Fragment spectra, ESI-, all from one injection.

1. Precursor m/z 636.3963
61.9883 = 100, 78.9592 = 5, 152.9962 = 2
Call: No confident match or formula. CE 27.5.

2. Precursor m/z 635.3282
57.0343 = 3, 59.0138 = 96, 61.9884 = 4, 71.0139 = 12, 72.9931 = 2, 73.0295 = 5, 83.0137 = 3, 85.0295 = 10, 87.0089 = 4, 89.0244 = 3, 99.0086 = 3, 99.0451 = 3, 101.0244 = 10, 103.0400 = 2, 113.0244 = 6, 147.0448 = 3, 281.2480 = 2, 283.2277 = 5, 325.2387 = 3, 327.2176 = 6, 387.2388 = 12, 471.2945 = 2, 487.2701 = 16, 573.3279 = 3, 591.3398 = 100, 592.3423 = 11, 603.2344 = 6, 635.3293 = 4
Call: The ion is C30H51O14-. CE 27.5.
Peak formulas, by exact mass: 635.3293 C30H51O14- precursor; 591.3398 C29H51O12- loss of CO2; 487.2701 C28H39O7-; 387.2388 C20H35O7-; 327.2176 C18H31O5-; 283.2277 C17H31O3-; 113.0244 C5H5O3-; 101.0244 C4H5O3-; 87.0089 C3H3O3-; 85.0295 C4H5O2-; 73.0295 C3H5O2-; 71.0139 C3H3O2-; 59.0138 C2H3O2-

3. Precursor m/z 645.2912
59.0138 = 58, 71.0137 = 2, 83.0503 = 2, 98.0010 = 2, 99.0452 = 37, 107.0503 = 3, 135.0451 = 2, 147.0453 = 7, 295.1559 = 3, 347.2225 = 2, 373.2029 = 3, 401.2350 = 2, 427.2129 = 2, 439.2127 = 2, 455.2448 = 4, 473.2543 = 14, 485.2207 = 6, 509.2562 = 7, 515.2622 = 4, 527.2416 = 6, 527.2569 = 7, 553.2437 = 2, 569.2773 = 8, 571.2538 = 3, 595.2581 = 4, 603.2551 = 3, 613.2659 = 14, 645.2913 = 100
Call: C34H45O12-; most likely C34H46O12 as [M-H]-. No structure assigned. CE 27.5.
Peak formulas, by exact mass: 645.2913 C34H45O12- precursor; 613.2659 C33H41O11- loss of CH4O; 595.2581 C33H39O10- loss of CH6O2; 569.2773 C32H41O9- loss of C2H4O3; 509.2562 C30H37O7-; 485.2207 C27H33O8-; 473.2543 C27H37O7-; 455.2448 C27H35O6-; 427.2129 C25H31O6-; 373.2029 C22H29O5-; 295.1559 C16H23O5-; 147.0453 C9H7O2-; 107.0503 C7H7O-; 99.0452 C5H7O2-; 71.0137 C3H3O2-; 59.0138 C2H3O2-

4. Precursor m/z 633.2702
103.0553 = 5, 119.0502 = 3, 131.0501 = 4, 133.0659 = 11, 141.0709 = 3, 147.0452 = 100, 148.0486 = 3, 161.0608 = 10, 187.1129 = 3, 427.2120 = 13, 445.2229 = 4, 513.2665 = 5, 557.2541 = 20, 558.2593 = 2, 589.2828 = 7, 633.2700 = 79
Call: C36H41O10-; most likely C36H42O10 as [M-H]-. No structure assigned. Class: Prenol lipids. CE 27.5.
Peak formulas, by exact mass: 633.2700 C36H41O10- precursor; 589.2828 C35H41O8- loss of CO2; 513.2665 C33H37O5-; 445.2229 C25H33O7-; 161.0608 C10H9O2-; 147.0452 C9H7O2-; 133.0659 C9H9O-; 103.0553 C8H7-
Ranked candidates for C36H42O10 [M-H]-: COC(=O)CC1C2(C)C3=C(C)C(C4=CC(O)OC4=O)CC3OC2C2OCC3(C)C(O)CC(OC(=O)C=Cc4ccccc4)C1(C)C23: 0.15; something else: 0.85

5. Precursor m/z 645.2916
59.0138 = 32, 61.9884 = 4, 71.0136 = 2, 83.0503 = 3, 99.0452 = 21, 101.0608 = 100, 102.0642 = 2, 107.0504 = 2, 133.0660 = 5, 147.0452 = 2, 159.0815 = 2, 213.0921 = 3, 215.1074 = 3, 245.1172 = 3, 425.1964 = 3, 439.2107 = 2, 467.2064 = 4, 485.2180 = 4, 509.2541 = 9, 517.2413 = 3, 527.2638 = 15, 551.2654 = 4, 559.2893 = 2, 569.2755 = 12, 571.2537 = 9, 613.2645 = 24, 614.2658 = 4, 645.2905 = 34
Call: The ion is C34H45O12-. CE 27.5.
Peak formulas, by exact mass: 645.2905 C34H45O12- precursor; 569.2755 C32H41O9- loss of C2H4O3; 485.2180 C27H33O8-; 133.0660 C9H9O-; 101.0608 C5H9O2-; 99.0452 C5H7O2-; 59.0138 C2H3O2-

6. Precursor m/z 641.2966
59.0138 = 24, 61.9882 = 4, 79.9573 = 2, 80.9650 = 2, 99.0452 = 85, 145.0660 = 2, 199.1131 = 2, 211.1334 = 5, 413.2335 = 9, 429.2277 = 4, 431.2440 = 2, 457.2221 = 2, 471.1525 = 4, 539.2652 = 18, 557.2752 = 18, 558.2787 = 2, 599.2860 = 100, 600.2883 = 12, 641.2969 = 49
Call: C35H45O11-; most likely C35H46O11 as [M-H]-. No structure assigned. CE 27.5.
Peak formulas, by exact mass: 641.2969 C35H45O11- precursor; 599.2860 C33H43O10- loss of C2H2O; 539.2652 C31H39O8-; 413.2335 C25H33O5-; 99.0452 C5H7O2-; 59.0138 C2H3O2-

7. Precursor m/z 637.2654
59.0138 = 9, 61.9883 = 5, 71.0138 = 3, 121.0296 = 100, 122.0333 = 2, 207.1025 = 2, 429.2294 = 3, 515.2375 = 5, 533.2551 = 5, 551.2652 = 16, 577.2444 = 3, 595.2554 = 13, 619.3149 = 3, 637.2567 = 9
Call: The ion is C35H41O11-. CE 27.5.
Peak formulas, by exact mass: 595.2554 C33H39O10- loss of C2H2O; 551.2652 C32H39O8- loss of C3H2O3; 533.2551 C32H37O7-; 121.0296 C7H5O2-; 59.0138 C2H3O2-

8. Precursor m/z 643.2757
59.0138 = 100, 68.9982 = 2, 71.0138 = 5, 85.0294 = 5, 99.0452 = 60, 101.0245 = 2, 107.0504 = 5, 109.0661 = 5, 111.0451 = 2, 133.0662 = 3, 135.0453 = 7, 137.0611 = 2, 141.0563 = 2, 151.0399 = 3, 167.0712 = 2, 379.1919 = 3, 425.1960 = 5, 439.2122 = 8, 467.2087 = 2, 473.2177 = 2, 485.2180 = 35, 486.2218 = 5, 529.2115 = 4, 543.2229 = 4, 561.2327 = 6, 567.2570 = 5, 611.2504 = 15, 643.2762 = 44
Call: C34H43O12-; most likely C34H44O12 as [M-H]-. No structure assigned. CE 27.5.
Peak formulas, by exact mass: 643.2762 C34H43O12- precursor; 611.2504 C33H39O11- loss of CH4O; 485.2180 C27H33O8-; 135.0453 C8H7O2-; 109.0661 C7H9O-; 107.0504 C7H7O-; 99.0452 C5H7O2-; 85.0294 C4H5O2-; 71.0138 C3H3O2-; 59.0138 C2H3O2-

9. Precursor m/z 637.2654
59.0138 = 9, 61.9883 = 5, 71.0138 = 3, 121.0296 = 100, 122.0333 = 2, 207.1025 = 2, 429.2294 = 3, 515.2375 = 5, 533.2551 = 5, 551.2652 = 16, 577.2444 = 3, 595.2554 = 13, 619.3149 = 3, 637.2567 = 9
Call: The ion is C35H41O11-. CE 27.5.
Peak formulas, by exact mass: 595.2554 C33H39O10- loss of C2H2O; 551.2652 C32H39O8- loss of C3H2O3; 533.2551 C32H37O7-; 121.0296 C7H5O2-; 59.0138 C2H3O2-

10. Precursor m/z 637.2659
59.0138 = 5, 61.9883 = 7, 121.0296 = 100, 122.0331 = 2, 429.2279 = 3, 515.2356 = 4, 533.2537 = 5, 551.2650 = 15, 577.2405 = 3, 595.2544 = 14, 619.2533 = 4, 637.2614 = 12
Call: The ion is C35H41O11-. CE 27.5.
Peak formulas, by exact mass: 637.2614 C35H41O11- precursor; 551.2650 C32H39O8- loss of C3H2O3; 121.0296 C7H5O2-; 59.0138 C2H3O2-

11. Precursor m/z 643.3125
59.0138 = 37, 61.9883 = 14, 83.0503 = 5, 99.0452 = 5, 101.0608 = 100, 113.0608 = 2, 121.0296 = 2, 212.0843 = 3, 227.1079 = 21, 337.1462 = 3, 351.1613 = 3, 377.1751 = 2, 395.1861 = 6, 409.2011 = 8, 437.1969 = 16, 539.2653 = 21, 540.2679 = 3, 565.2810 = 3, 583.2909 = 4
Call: The ion is C35H47O11-. CE 27.5.
Peak formulas, by exact mass: 539.2653 C31H39O8-; 437.1969 C26H29O6-; 227.1079 C15H15O2-; 101.0608 C5H9O2-; 99.0452 C5H7O2-; 83.0503 C5H7O-; 59.0138 C2H3O2-

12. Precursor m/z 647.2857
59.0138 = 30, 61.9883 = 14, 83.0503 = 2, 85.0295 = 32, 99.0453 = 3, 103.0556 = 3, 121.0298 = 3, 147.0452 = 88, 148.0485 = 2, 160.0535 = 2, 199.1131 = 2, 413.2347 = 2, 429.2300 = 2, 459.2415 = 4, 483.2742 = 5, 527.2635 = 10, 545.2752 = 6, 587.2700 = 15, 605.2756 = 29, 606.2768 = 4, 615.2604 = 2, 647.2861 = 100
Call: The ion is C37H43O10-. CE 27.5.
Peak formulas, by exact mass: 647.2861 C37H43O10- precursor; 605.2756 C35H41O9- loss of C2H2O; 459.2415 C26H35O7-; 147.0452 C9H7O2-; 85.0295 C4H5O2-; 59.0138 C2H3O2-

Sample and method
Species named by the depositors: Melia azedarach
Mass spectrometer: Q Exactive
Project: Reference metabolome of Melia azedarach, several tissues, redundant spectra removed
